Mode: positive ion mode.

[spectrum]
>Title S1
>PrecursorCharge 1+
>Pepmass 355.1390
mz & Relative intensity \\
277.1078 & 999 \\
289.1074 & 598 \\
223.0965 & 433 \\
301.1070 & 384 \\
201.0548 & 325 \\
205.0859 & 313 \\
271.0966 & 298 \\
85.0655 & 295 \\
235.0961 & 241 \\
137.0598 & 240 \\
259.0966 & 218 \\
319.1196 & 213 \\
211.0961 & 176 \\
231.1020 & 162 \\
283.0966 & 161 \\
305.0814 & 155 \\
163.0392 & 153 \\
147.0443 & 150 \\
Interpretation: Ion formula C17H23O8+; adduct and structure open. CE 27.5.
Annotated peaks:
m/z 85.0655 C5H9O+
m/z 137.0598 C8H9O2+
m/z 147.0443 C9H7O2+
m/z 163.0392 C9H7O3+
m/z 205.0859 C12H13O3+
m/z 211.0961 C11H15O4+
m/z 223.0965 C12H15O4+
m/z 231.1020 C14H15O3+
m/z 235.0961 C13H15O4+
m/z 259.0966 C15H15O4+ loss of C2H8O4
m/z 271.0966 C16H15O4+ loss of CH8O4
m/z 277.1078 C15H17O5+ loss of C2H6O3
m/z 283.0966 C17H15O4+ loss of H8O4
m/z 289.1074 C16H17O5+ loss of CH6O3
m/z 301.1070 C17H17O5+ loss of 3 H2O

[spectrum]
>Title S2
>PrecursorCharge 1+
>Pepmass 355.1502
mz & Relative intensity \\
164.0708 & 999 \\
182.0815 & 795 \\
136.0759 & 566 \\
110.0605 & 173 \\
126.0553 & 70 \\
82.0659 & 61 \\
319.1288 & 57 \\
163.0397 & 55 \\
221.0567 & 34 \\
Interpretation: C16H23N2O7+ fits the precursor and fragments; [M+H]+ of C16H22N2O7. Structure not assigned. CE 27.5.
Annotated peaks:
m/z 82.0659 C5H8N+
m/z 110.0605 C6H8NO+
m/z 126.0553 C6H8NO2+
m/z 136.0759 C8H10NO+
m/z 163.0397 C9H7O3+
m/z 164.0708 C9H10NO2+
m/z 182.0815 C9H12NO3+
m/z 319.1288 C16H19N2O5+ loss of 2 H2O

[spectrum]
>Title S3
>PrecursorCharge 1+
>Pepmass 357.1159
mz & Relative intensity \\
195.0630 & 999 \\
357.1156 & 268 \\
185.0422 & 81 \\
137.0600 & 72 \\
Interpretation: Likely formula C14H22O9 ([M+Na]+, ion C14H22NaO9+). CE 27.5.
Annotated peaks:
m/z 137.0600 C8H9O2+
m/z 185.0422 C6H10NaO5+
m/z 195.0630 C8H12NaO4+
m/z 357.1156 precursor

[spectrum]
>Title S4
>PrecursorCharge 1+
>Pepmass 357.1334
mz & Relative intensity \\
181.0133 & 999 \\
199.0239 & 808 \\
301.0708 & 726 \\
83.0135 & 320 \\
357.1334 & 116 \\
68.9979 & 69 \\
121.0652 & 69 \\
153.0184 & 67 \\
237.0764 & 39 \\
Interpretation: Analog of isoxanthohumol (COc1cc(O)c(CC=C(C)C)c2c1C(=O)CC(c1ccc(O)cc1)O2); mass difference +1.9793, +O -CH2. That gives C20H20O6 ([M+H]+). The link is tentative. CE 27.5.
Annotated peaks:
m/z 68.9979 C3HO2+
m/z 83.0135 C4H3O2+
m/z 153.0184 C7H5O4+
m/z 181.0133 C8H5O5+
m/z 199.0239 C8H7O6+
m/z 237.0764 C12H13O5+
m/z 301.0708 C16H13O6+ loss of C4H8
m/z 357.1334 precursor

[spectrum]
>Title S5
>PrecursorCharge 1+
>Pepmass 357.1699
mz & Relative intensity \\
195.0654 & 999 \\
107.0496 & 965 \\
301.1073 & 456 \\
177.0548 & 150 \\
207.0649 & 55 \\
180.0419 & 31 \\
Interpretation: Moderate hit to alpha,beta-Dihydroxanthohumol, COc1cc(O)c(CC=C(C)C)c(O)c1C(=O)CCc1ccc(O)cc1; C21H24O5 as [M+H]+. The formula is firmer than the structure. CE 27.5.
Annotated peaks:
m/z 107.0496 C7H7O+
m/z 177.0548 C10H9O3+
m/z 195.0654 C10H11O4+
m/z 207.0649 C11H11O4+
m/z 301.1073 C17H17O5+ loss of C4H8

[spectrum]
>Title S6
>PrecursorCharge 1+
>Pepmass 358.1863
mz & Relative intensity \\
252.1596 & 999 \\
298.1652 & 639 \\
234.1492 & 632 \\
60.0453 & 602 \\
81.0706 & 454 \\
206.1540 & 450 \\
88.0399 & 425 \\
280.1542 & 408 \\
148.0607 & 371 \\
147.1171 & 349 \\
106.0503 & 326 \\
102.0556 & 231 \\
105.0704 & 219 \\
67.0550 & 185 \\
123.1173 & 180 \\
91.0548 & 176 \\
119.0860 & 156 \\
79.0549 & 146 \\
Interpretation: Ion formula C17H28NO7+; adduct and structure open. CE 27.5.
Annotated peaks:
m/z 60.0453 C2H6NO+
m/z 67.0550 C5H7+
m/z 79.0549 C6H7+
m/z 81.0706 C6H9+
m/z 88.0399 C3H6NO2+
m/z 91.0548 C7H7+
m/z 102.0556 C4H8NO2+
m/z 105.0704 C8H9+
m/z 106.0503 C3H8NO3+
m/z 119.0860 C9H11+
m/z 123.1173 C9H15+
m/z 147.1171 C11H15+
m/z 148.0607 C5H10NO4+
m/z 206.1540 C13H20NO+
m/z 234.1492 C14H20NO2+
m/z 252.1596 C14H22NO3+
m/z 280.1542 C15H22NO4+ loss of C2H6O3
m/z 298.1652 C15H24NO5+ loss of C2H4O2

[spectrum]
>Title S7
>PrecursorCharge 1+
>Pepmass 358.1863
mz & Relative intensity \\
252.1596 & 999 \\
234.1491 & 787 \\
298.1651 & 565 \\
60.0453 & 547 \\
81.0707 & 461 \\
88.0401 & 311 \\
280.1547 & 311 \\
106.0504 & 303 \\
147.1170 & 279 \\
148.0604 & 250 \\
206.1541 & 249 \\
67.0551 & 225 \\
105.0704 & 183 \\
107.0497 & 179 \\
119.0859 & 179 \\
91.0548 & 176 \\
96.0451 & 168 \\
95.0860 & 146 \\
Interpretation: Ion formula C17H28NO7+; adduct and structure open. CE 27.5.
Annotated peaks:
m/z 60.0453 C2H6NO+
m/z 67.0551 C5H7+
m/z 81.0707 C6H9+
m/z 88.0401 C3H6NO2+
m/z 91.0548 C7H7+
m/z 95.0860 C7H11+
m/z 96.0451 C5H6NO+
m/z 105.0704 C8H9+
m/z 106.0504 C3H8NO3+
m/z 107.0497 C7H7O+
m/z 119.0859 C9H11+
m/z 147.1170 C11H15+
m/z 148.0604 C5H10NO4+
m/z 206.1541 C13H20NO+
m/z 234.1491 C14H20NO2+
m/z 252.1596 C14H22NO3+
m/z 280.1547 C15H22NO4+ loss of C2H6O3
m/z 298.1651 C15H24NO5+ loss of C2H4O2

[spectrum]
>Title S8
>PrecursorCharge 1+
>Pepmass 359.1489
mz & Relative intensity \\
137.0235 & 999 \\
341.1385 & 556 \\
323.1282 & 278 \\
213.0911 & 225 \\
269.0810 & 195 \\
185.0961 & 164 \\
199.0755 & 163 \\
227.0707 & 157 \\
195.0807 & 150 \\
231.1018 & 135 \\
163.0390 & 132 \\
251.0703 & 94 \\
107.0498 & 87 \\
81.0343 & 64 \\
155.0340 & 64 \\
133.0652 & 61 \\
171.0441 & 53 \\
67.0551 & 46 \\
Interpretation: Likely formula C20H22O6 ([M+H]+, ion C20H23O6+). CE 27.5.
Annotated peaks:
m/z 67.0551 C5H7+
m/z 81.0343 C5H5O+
m/z 107.0498 C7H7O+
m/z 133.0652 C9H9O+
m/z 137.0235 C7H5O3+
m/z 155.0340 C7H7O4+
m/z 163.0390 C9H7O3+
m/z 171.0441 C11H7O2+
m/z 185.0961 C13H13O+
m/z 195.0807 C14H11O+
m/z 199.0755 C13H11O2+
m/z 213.0911 C14H13O2+
m/z 227.0707 C14H11O3+
m/z 231.1018 C14H15O3+
m/z 269.0810 C16H13O4+ loss of C4H10O2
m/z 323.1282 C20H19O4+ loss of 2 H2O
m/z 341.1385 C20H21O5+ loss of H2O
Structure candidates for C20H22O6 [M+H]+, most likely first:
CC(C)(O)C(O)Cc1cc(C=CC(=O)c2ccc(O)cc2O)ccc1O (in silico), p=0.21
something else, p=0.79

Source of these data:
Source given for the study: Rhynchosia volubilis
Instrument: Q Exactive
Title: Reference metabolome of Rhynchosia volubilis, several tissues, redundant spectra removed
